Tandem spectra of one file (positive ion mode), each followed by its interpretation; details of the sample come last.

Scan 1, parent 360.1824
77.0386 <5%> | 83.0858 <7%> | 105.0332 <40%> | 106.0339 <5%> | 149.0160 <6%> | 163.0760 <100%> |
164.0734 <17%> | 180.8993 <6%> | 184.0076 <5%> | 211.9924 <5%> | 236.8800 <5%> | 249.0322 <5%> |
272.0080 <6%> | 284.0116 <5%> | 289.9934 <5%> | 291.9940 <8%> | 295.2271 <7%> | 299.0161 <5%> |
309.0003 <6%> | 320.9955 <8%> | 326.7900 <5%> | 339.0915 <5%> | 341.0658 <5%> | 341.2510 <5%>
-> The ion is C20H26NO5+. (p = 0.97). Retention time: 3.6 min.
Assigned peaks: 77.0386: C6H5+; 83.0858: C6H11+; 105.0332: C7H5O+; 163.0760: C10H11O2+

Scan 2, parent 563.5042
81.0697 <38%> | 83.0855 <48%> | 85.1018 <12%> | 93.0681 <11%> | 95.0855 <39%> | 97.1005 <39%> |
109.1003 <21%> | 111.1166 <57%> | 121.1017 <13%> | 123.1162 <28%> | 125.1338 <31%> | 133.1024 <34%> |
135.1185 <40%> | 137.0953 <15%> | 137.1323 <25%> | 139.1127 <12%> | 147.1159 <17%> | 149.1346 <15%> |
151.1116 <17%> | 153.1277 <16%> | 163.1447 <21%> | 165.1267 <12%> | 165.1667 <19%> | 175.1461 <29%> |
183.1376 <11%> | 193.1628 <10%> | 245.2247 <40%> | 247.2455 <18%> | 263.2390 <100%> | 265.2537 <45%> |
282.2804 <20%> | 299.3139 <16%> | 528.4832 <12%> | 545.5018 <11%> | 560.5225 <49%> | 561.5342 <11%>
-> The ion is C36H67O4+. Likely class: Fatty Acyls. (p = 1.00). Retention time: 8.5 min.
Assigned peaks: 81.0697: C6H9+; 83.0855: C6H11+; 85.1018: C6H13+; 95.0855: C7H11+; 97.1005: C7H13+; 111.1166: C8H15+; 121.1017: C9H13+; 123.1162: C9H15+; 125.1338: C9H17+; 133.1024: C10H13+; 137.1323: C10H17+; 139.1127: C9H15O+; 151.1116: C10H15O+; 153.1277: C10H17O+; 183.1376: C11H19O2+; 263.2390: C18H31O+; 265.2537: C18H33O+

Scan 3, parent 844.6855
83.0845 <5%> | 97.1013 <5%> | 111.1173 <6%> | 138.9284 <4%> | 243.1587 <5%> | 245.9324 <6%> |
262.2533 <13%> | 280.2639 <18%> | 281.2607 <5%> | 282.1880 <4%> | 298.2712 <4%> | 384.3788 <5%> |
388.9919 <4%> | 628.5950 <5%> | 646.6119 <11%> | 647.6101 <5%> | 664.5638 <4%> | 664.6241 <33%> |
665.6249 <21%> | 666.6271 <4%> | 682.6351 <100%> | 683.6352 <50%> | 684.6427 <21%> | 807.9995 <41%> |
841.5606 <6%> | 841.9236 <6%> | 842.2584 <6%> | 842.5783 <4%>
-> Likely formula C48H93NO10 ([M+H]+, ion C48H94NO10+). (p = 0.93). Retention time: 8.6 min.
Assigned peaks: 97.1013: C7H13+; 111.1173: C8H15+; 243.1587: C13H23O4+; 262.2533: C18H32N+; 280.2639: C18H34NO+; 646.6119: C42H80NO3+; 664.6241: C42H82NO4+; 665.6249: C46H81O2+; 682.6351: C42H84NO5+; 683.6352: C46H83O3+; 684.6427: C46H84O3+•

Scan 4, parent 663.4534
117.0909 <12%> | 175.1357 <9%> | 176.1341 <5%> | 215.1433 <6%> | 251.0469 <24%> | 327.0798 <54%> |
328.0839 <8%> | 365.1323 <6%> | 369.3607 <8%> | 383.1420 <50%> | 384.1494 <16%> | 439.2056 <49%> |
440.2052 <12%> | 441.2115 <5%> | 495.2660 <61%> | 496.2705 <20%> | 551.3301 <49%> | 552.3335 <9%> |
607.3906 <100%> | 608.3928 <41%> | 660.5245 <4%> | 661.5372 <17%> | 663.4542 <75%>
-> [M+H]+ of C42H63O4P. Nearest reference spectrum Tris(2,4-di-tert-butylphenyl)phosphate, CC(C)(C)c1ccc(OP(=O)(Oc2ccc(C(C)(C)C)cc2C(C)(C)C)Oc2ccc(C(C)(C)C)cc2C(C)(C)C)c(C(C)(C)C)c1; the fit is partial, so an isomer is as likely. Class: Organic acids and derivatives / Organic phosphoric acids and derivatives. Retention time: 8.9 min.
Assigned peaks: 383.1420: C22H24O4P+; 384.1494: C22H25O4P+•; 439.2056: C26H32O4P+; 495.2660: C30H40O4P+; 551.3301: C34H48O4P+; 607.3906: C38H56O4P+ (loss of C4H8); 663.4542: C42H64O4P+ precursor

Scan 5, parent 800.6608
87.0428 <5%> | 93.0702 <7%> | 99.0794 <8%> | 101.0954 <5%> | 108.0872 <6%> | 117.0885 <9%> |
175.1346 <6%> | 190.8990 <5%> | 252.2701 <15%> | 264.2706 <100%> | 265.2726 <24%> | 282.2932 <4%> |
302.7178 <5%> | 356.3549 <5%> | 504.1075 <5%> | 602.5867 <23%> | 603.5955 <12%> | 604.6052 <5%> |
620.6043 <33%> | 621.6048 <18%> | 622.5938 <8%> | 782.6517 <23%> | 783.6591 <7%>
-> Likely formula C46H89NO9 ([M+H]+, ion C46H90NO9+). (p = 0.93). Retention time: 9.0 min.
Assigned peaks: 93.0702: C7H9+; 101.0954: C6H13O+; 252.2701: C17H34N+; 264.2706: C18H34N+; 356.3549: C22H46NO2+; 602.5867: C40H76NO2+; 604.6052: C40H78NO2+; 622.5938: C43H76NO+; 782.6517: C46H88NO8+ (loss of H2O)

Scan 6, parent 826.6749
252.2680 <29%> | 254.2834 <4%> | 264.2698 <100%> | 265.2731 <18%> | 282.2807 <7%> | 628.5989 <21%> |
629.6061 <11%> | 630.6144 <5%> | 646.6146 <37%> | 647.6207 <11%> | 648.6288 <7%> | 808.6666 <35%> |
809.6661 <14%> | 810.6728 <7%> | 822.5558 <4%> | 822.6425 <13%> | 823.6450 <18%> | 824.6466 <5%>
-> Lipid HexCer 42:2;O3 (C48H91NO9, [M+H]+); chains and positions are not fixed. (p = 0.97). Retention time: 9.0 min.
Assigned peaks: 252.2680: C17H34N+; 264.2698: C18H34N+; 282.2807: C18H36NO+; 646.6146: C42H80NO3+; 648.6288: C42H82NO3+; 808.6666: C48H90NO8+ (loss of H2O)

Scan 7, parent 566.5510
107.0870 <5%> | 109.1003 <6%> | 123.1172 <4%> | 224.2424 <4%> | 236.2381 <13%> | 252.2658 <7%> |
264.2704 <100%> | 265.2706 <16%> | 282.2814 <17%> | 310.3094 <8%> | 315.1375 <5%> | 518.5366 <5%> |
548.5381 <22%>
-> ceramide; Cer 18:1;O2/18:0; C36H71NO3; [M+H]+. Retention time: 9.0 min.
Assigned peaks: 123.1172: C9H15+; 236.2381: C16H30N+; 264.2704: C18H34N+; 282.2814: C18H36NO+

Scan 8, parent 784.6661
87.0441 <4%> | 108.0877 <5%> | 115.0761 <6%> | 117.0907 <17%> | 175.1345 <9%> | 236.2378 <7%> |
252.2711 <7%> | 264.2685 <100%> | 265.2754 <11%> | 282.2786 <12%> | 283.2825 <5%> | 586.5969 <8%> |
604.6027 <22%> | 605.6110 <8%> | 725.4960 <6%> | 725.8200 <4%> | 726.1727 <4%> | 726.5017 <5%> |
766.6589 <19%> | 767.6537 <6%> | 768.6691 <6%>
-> [M+H]+ of HexCer 18:1;O2/22:0, C46H89NO8 (rule-based lipid annotation). Retention time: 9.5 min.
Assigned peaks: 87.0441: C4H7O2+; 115.0761: C6H11O2+; 117.0907: C6H13O2+; 236.2378: C16H30N+; 264.2685: C18H34N+; 282.2786: C18H36NO+; 586.5969: C40H76NO+; 604.6027: C40H78NO2+; 766.6589: C46H88NO7+ (loss of H2O)

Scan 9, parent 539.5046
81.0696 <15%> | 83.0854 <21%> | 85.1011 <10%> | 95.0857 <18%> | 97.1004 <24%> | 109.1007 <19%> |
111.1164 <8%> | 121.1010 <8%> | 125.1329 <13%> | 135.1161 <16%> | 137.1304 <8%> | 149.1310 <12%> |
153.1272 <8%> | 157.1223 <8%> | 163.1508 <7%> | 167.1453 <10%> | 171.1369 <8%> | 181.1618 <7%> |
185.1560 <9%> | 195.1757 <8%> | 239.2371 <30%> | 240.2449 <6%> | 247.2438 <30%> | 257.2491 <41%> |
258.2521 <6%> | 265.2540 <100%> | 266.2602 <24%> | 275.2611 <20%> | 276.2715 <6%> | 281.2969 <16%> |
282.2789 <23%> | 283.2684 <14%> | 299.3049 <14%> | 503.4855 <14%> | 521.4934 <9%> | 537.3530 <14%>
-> The ion is C34H67O4+. Likely class: Fatty Acyls. (p = 1.00). Retention time: 9.7 min.
Assigned peaks: 81.0696: C6H9+; 83.0854: C6H11+; 85.1011: C6H13+; 95.0857: C7H11+; 109.1007: C8H13+; 111.1164: C8H15+; 121.1010: C9H13+; 125.1329: C9H17+; 153.1272: C10H17O+; 157.1223: C9H17O2+; 195.1757: C13H23O+; 239.2371: C16H31O+; 247.2438: C18H31+; 257.2491: C16H33O2+; 265.2540: C18H33O+; 503.4855: C34H63O2+ (loss of 2 H2O); 521.4934: C34H65O3+ (loss of H2O)

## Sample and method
Acquired on: maXis
Sample: run type: blank
Data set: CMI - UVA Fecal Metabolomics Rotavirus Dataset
Keywords: CMI, GNPS, Fecal, Metabolomics
Accession: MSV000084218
